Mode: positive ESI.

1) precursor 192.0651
105.9630 15 | 107.9599 14 | 123.9645 4 | 133.0647 2 | 146.0601 100 <C9H8NO+ loss of CH2O2> | 147.0636 11 | 149.9529 4 | 151.9496 4 | 163.0587 2 | 167.9634 3 | 167.9772 2 | 169.9607 3 | 192.0656 9 <precursor>
Call: Likely formula C10H9NO3 ([M+H]+, ion C10H10NO3+). Class: Indoles and derivatives. tR 84 s.
Possible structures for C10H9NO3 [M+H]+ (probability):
  5-hydroxyindole-3-acetic acid, O=C(O)Cc1c[nH]c2ccc(O)cc12 (0.21)
  (2-oxo-2,3-dihydro-1H-indol-3-yl)acetic acid, O=C(O)CC1C(O)=Nc2ccccc21 (0.09)
  not listed (0.70)

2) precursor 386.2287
70.0654 3 | 83.0605 2 <C4H7N2+> | 84.0808 1 | 86.0965 1 | 95.0603 6 <C5H7N2+> | 110.0713 33 <C5H8N3+> | 111.0746 1 | 112.0868 5 <C5H10N3+> | 113.0708 1 | 156.0769 16 <C6H10N3O2+> | 340.2233 22 <C17H30N3O4+ loss of CH2O2> | 341.2289 5 | 342.2407 2 <C17H32N3O4+ loss of CO2> | 386.2287 100 <precursor>
Call: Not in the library, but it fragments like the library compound (CCCCCC(C)NC(Cc1cnc[nH]1)C(=O)O) offset by +132.0423 = +C5H8O4. 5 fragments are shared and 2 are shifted. Formula C18H31N3O6, [M+H]+. The formula is firmer than the structure. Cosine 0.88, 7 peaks. tR 92 s.

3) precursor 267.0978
60.0448 10 <C2H6NO+> | 70.0291 19 <C3H4NO+ loss of C9H11NO4> | 88.0394 56 <C3H6NO2+ loss of C9H9NO3> | 110.0601 100 <C6H8NO+ loss of C6H7NO4> | 130.0499 29 <C5H8NO3+ loss of C7H7NO2> | 136.0393 11 <C7H6NO2+ loss of C5H9NO3> | 158.0449 52 <C6H8NO4+ loss of C6H7NO> | 162.0550 100 <C9H8NO2+ loss of C3H7NO3> | 163.0587 10 | 166.0500 17 <C8H8NO3+ loss of C4H7NO2> | 190.0499 78 <C10H8NO3+ loss of C2H7NO2> | 191.0535 10 | 208.0606 43 <C10H10NO4+ loss of C2H5NO> | 250.1434 12
Call: Level 3: C12H14N2O5 | [M+H]+ | CC(=O)NC(CC(=O)c1cccc(O)c1N)C(=O)O or isomer. tR 82 s.

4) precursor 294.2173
72.0811 60 <C4H10N+> | 84.0445 13 <C4H6NO+> | 84.0810 11 <C5H10N+> | 86.0964 14 <C5H12N+> | 107.0491 14 <C7H7O+ loss of C9H21N3O> | 120.0807 49 <C8H10N+ loss of C8H18N2O2> | 130.0499 11 | 136.0758 11 <C8H10NO+ loss of C8H18N2O> | 166.0863 37 <C9H12NO2+ loss of C7H16N2> | 206.1176 100 <C12H16NO2+ loss of C4H12N2> | 207.1207 11 | 223.1446 11 <C12H19N2O2+ loss of C4H9N> | 277.1904 27 <C16H25N2O2+ loss of NH3> | 294.2165 45 <precursor>
Call: Ion C16H28N3O2+; neutral C16H27N3O2, RDBE 5; structure open. tR 89 s.

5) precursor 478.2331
84.0445 5 <C4H6NO+> | 86.0965 56 <C5H12N+> | 87.0553 5 <C3H7N2O+> | 130.0499 35 <C5H8NO3+> | 143.0815 56 <C6H11N2O2+> | 147.0764 100 <C5H11N2O3+> | 148.0802 5 | 191.0848 45 | 219.0799 46 | 220.0831 5 | 243.1337 7 <C11H19N2O4+> | 260.1601 55 <C11H22N3O4+> | 261.1634 7 | 332.1632 7 <C14H26N3O4S+ loss of C5H10N2O3>
Call: Likely formula C19H35N5O7S ([M+H]+, ion C19H36N5O7S+). Class: Polypeptides. tR 97 s.

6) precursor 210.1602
71.0858 3 | 95.0604 100 <C5H7N2+ loss of C6H13NO> | 96.0636 6 | 99.0803 2 | 112.0869 65 <C5H10N3+ loss of C6H10O> | 113.0903 4 | 192.1494 16 <C11H18N3+ loss of H2O> | 210.1601 69 <precursor>
Call: Likely formula C11H19N3O ([M+H]+, ion C11H20N3O+). Class: Fatty Acyls. tR 100 s.

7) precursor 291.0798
70.0655 3 | 72.0812 4 | 84.0445 8 <C4H6NO+> | 84.0809 3 | 86.0964 3 | 88.0394 11 <C3H6NO2+> | 130.0499 18 <C5H8NO3+ loss of C9H7NS> | 146.0598 4 | 162.0373 100 <C9H8NS+ loss of C5H7NO3> | 163.0408 11 | 188.0704 7 <C11H10NO2+ loss of C3H5NOS> | 205.0970 5 <C11H13N2O2+ loss of C3H2OS> | 246.0760 4 | 291.0795 5 <precursor>
Call: Likely formula C14H14N2O3S ([M+H]+, ion C14H15N2O3S+). Class: Carboxylic acids and derivatives. tR 85 s.
Possible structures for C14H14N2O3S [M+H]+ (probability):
  2-acetamido-3-quinolin-4-ylsulfanylpropanoic acid, CC(=O)NC(CSc1ccnc2ccccc12)C(=O)O (0.11)
  2-acetamido-3-quinolin-2-ylsulfanylpropanoic acid, CC(=O)NC(CSc1ccc2ccccc2n1)C(=O)O (0.11)
  not listed (0.78)

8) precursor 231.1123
86.0965 4 | 144.0807 100 <C10H10N+ loss of C3H5NO2> | 145.0843 13 | 146.0964 23 <C10H12N+ loss of C3H3NO2> | 147.0997 2 | 158.0965 9 <C11H12N+ loss of C2H3NO2> | 170.0964 4 | 171.0652 3 | 185.1073 13 <C12H13N2+ loss of CH2O2> | 185.1282 3 | 187.1231 4 | 202.0861 7 <C12H12NO2+ loss of CH3N> | 214.0868 3 | 231.1130 24 <precursor>
Call: Likely formula C13H14N2O2 ([M+H]+, ion C13H15N2O2+). tR 98 s.

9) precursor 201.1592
72.0811 22 <C4H10N+ loss of C6H11NO2> | 86.0965 50 <C5H12N+ loss of C5H9NO2> | 114.0914 94 <C6H12NO+ loss of C4H9NO> | 128.1070 46 <C7H14NO+ loss of C3H7NO> | 128.9507 43 | 131.1179 100 <C6H15N2O+ loss of C4H6O> | 142.1227 43 <C8H16NO+ loss of C2H5NO> | 145.1335 74 <C7H17N2O+ loss of C3H4O> | 146.9613 26 | 155.9747 18 | 158.9614 15 | 159.1493 33 <C8H19N2O+ loss of C2H2O> | 177.9564 15 | 201.1597 50 <precursor>
Call: Likely formula C10H20N2O2 ([M+H]+, ion C10H21N2O2+). tR 80 s.

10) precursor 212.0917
76.0396 39 <C2H6NO2+ loss of C8H8O2> | 81.0700 78 <C6H9+ loss of C4H5NO4> | 91.0542 19 <C7H7+ loss of C3H7NO4> | 95.0492 22 <C6H7O+ loss of C4H7NO3> | 95.0854 22 <C7H11+ loss of C3H3NO4> | 109.0648 86 <C7H9O+ loss of C3H5NO3> | 127.0753 87 <C7H11O2+ loss of C3H3NO2> | 137.0597 79 <C8H9O2+ loss of C2H5NO2> | 142.1227 46 | 155.0703 100 <C8H11O3+ loss of C2H3NO> | 166.0862 38 <C9H12NO2+ loss of CH2O2> | 173.0810 29 <C8H13O4+ loss of C2HN> | 184.0968 63 <C9H14NO3+ loss of CO> | 212.0916 29 <precursor>
Call: Composition C10H14NO4+; not identified further. Class: Carboxylic acids and derivatives. tR 75 s.

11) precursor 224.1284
58.0656 19 <C3H8N+ loss of C9H10O3> | 76.0759 100 <C3H10NO+ loss of C9H8O2> | 77.0793 3 | 107.0491 49 <C7H7O+ loss of C5H11NO2> | 108.0524 4 | 121.0647 3 | 149.0235 3 | 155.9747 9 | 177.9565 6 | 200.9722 8 | 206.1175 20 <C12H16NO2+ loss of H2O> | 207.0763 24 | 207.1011 8 <C12H15O3+ loss of NH3> | 224.1280 22 <precursor>
Call: Composition C12H18NO3+; not identified further. Class: Phenols. tR 86 s.

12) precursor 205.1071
79.0544 8 <C6H7+ loss of C3H10O5> | 81.0701 19 <C6H9+ loss of C3H8O5> | 95.0855 24 <C7H11+ loss of C2H6O5> | 105.0700 9 <C8H9+ loss of CH8O5> | 123.0804 100 <C8H11O+ loss of CH6O4> | 124.0838 9 | 141.0909 22 <C8H13O2+ loss of CH2O2 + H2O> | 151.0754 36 <C9H11O2+ loss of 3 H2O> | 160.0393 17 | 163.9403 8 | 169.0860 21 <C9H13O3+ loss of 2 H2O> | 178.0498 14 | 187.0966 28 <C9H15O4+ loss of H2O> | 188.0341 8
Call: Likely formula C9H16O5 ([M+H]+, ion C9H17O5+). tR 87 s.

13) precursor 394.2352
70.0655 3 | 72.0812 4 <C4H10N+> | 84.0808 2 | 100.0757 2 | 107.0491 11 <C7H7O+> | 140.0706 3 | 149.0599 6 <C9H9O2+> | 158.0813 16 <C7H12NO3+> | 172.0965 4 | 206.1176 100 <C12H16NO2+ loss of C8H16N2O3> | 207.1208 15 | 220.1329 3 | 376.2235 3 | 394.2338 83 <precursor>
Call: Likely formula C20H31N3O5 ([M+H]+, ion C20H32N3O5+). tR 88 s.
Possible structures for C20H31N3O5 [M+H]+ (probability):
  O=C(O)CCC(=O)NCCCCNCCCNC(=O)CCc1ccc(O)cc1 (in silico) (0.23)
  not listed (0.77)

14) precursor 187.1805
71.0858 6 <C5H11+ (piece *CCCCC)> | 72.0810 43 <C4H10N+ (piece *CCCCN)> | 99.0804 10 <C6H11O+ (piece *C(=O)CCCCC)> | 128.1068 4 <C7H14NO+ (piece *CNC(=O)CCCCC)> | 170.1539 100 <C10H20NO+ loss of NH3> | 171.1574 12 | 187.1803 34 <precursor>
Call: Neutral formula C10H22N2O ([M+H]+); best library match putrescine-C6:0, SMILES CCCCCC(=O)NCCCCN. tR 97 s.

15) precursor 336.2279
72.0811 12 <C4H10N+> | 99.0917 2 | 100.0757 21 <C5H10NO+> | 107.0490 11 <C7H7O+> | 114.0913 6 <C6H12NO+> | 149.0598 5 <C9H9O2+ loss of C9H21N3O> | 171.1492 3 | 188.1757 3 | 206.1176 100 <C12H16NO2+ loss of C6H14N2O> | 207.1209 14 | 220.1332 4 | 319.2007 6 <C18H27N2O3+ loss of NH3> | 336.2278 96 <precursor>
Call: Likely formula C18H29N3O3 ([M+H]+, ion C18H30N3O3+). Class: Phenols. tR 89 s.
Possible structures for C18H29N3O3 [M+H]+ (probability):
  CC(=O)NCCCCNCCCNC(=O)CCc1ccc(O)cc1 (in silico) (0.22)
  not listed (0.78)

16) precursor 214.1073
84.0809 36 <C5H10N+ loss of C5H6O4> | 95.0492 23 <C6H7O+ loss of C4H9NO3> | 123.0803 29 <C8H11O+ loss of C2H5NO3> | 126.0913 23 <C7H12NO+ loss of C3H4O3> | 136.0756 73 <C8H10NO+ loss of C2H6O3> | 151.0754 62 <C9H11O2+ loss of CH5NO2> | 153.0912 40 <C9H13O2+ loss of CH3NO2> | 155.0703 54 <C8H11O3+ loss of C2H5NO> | 164.0706 100 <C9H10NO2+ loss of CH6O2> | 169.0863 22 <C9H13O3+ loss of CH3NO> | 182.0812 97 <C9H12NO3+ loss of CH4O> | 196.0966 52 <C10H14NO3+ loss of H2O> | 197.0806 30 <C10H13O4+ loss of NH3> | 214.1074 91 <precursor>
Call: Likely formula C10H15NO4 ([M+H]+, ion C10H16NO4+). tR 91 s.

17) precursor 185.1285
55.0547 10 <C4H7+ loss of C5H10N2O2> | 60.0448 2 | 83.0857 27 <C6H11+ loss of C3H6N2O2> | 84.9598 3 | 93.0699 3 | 111.0804 4 <C7H11O+ loss of C2H6N2O> | 125.0233 3 | 126.0913 100 <C7H12NO+ loss of C2H5NO> | 127.0948 8 | 139.0753 12 <C8H11O2+ loss of CH6N2> | 140.1069 3 | 168.1018 6 <C9H14NO2+ loss of NH3> | 185.1284 32 <precursor>
Call: Composition C9H17N2O2+; not identified further. tR 95 s.

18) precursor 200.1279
56.0500 6 <C3H6N+ loss of C7H12O3> | 93.0699 6 <C7H9+ loss of C3H9NO3> | 95.0855 37 <C7H11+ loss of C3H7NO3> | 97.1012 19 <C7H13+ loss of C3H5NO3> | 123.0804 20 <C8H11O+ loss of C2H7NO2> | 128.9507 22 | 135.0803 6 <C9H11O+ loss of CH7NO2> | 135.9453 8 | 140.1069 100 <C8H14NO+ loss of C2H4O2> | 146.9612 14 | 158.1176 31 <C8H16NO2+ loss of C2H2O> | 158.9613 10 | 182.1174 6 <C10H16NO2+ loss of H2O> | 200.1280 9 <precursor>
Call: Likely formula C10H17NO3 ([M+H]+, ion C10H18NO3+). tR 98 s.

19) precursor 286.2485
70.0655 2 | 86.0966 2 | 100.0756 4 | 116.0706 7 <C5H10NO2+ loss of C10H22N2> | 128.1069 100 <C7H14NO+ loss of C8H18N2O> | 129.1104 7 | 134.0963 2 | 142.1226 8 <C8H16NO+ loss of C7H16N2O> | 269.2206 2 | 286.2484 79 <precursor>
Call: Likely formula C15H31N3O2 ([M+H]+, ion C15H32N3O2+). tR 99 s.
Possible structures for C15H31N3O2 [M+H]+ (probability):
  CCCC(=O)NCCCCNCCCNC(=O)CCC (in silico) (0.09)
  CC(C)C(=O)NCCCCNCCCNC(=O)C(C)C (in silico) (0.06)
  not listed (0.85)

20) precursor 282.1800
84.0809 8 <C5H10N+ loss of C9H14N2O3> | 89.0599 7 | 136.0757 28 <C8H10NO+ loss of C6H14N2O2> | 178.0863 47 <C10H12NO2+ loss of C4H12N2O> | 179.0902 5 | 195.1127 100 <C10H15N2O2+ loss of C4H9NO> | 196.1160 11 | 219.1127 7 <C12H15N2O2+ loss of C2H9NO> | 237.1235 66 <C12H17N2O3+ loss of C2H7N> | 238.0662 10 | 238.1267 9 | 241.0380 8 | 259.0485 14 | 265.1046 6
Call: Likely formula C14H20N2O3 ([M+NH4]+, ion C14H24N3O3+). tR 96 s.

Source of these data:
Source: Rattus norvegicus
MS platform: Q Exactive
Study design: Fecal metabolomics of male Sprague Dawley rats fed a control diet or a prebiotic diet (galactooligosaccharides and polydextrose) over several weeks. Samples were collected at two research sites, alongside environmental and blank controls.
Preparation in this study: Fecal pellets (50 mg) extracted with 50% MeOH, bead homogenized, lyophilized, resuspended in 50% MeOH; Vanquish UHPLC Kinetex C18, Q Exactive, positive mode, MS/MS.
Material: feces
Data set: ONR RatStudy
